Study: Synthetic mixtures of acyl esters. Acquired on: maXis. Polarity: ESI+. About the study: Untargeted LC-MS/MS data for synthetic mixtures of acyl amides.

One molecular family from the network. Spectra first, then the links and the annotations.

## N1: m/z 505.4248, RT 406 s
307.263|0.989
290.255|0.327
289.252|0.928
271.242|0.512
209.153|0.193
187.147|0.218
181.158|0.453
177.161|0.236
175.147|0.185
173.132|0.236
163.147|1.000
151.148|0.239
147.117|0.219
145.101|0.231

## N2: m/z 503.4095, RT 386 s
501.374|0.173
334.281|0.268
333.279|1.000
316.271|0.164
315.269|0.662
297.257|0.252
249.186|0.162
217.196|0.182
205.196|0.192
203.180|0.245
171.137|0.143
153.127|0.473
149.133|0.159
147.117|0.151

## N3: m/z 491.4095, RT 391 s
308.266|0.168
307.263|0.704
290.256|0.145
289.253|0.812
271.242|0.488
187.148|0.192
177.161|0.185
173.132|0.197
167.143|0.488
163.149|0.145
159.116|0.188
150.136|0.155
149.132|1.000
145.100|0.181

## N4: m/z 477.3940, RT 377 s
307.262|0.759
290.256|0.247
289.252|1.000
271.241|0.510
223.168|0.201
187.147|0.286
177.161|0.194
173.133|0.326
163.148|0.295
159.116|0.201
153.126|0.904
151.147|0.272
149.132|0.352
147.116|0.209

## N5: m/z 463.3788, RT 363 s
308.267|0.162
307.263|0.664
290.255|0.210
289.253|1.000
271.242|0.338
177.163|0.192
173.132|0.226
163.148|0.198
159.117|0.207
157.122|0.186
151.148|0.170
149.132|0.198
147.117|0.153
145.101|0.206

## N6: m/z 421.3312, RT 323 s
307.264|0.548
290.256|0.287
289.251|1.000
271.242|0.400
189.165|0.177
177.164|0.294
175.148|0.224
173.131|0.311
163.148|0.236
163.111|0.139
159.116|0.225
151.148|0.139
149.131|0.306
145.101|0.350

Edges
N3 - N4: 14.015 (+CH2)
N1 - N4: 28.031 (+C2H4)
N4 - N5: 14.015 (+CH2)
N2 - N4: 26.016 (+C2H2)
N4 - N6: 56.063 (+C4H8)

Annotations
N4: [M+H]+ of FA 20:3 ester of 3-hydroxydecanoic acid, C30H52O4; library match, given at the level the spectrum supports.
N3: [M+H]+ of *OC(CCCCCCCC)CC(=O)O with * = one 20:3 acyl chain, C31H54O4; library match, given at the level the spectrum supports.
N1: Lipid *OC(CCCCCCCCC)CC(=O)O with * = one 20:3 acyl chain (C32H56O4, [M+H]+), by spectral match.
N5: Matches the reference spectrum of *OC(CCCCCC)CC(=O)O with * = one 20:3 acyl chain: C29H50O4, ion [M+H]+.
N2: Lipid FA 22:4 ester of 3-hydroxydecanoic acid (C32H54O4, [M+H]+), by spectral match. The chain is known only by its carbons and double bonds.
N6: Lipid *OC(CCC)CC(=O)O with * = one 20:3 acyl chain (C26H44O4, [M+H]+), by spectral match.
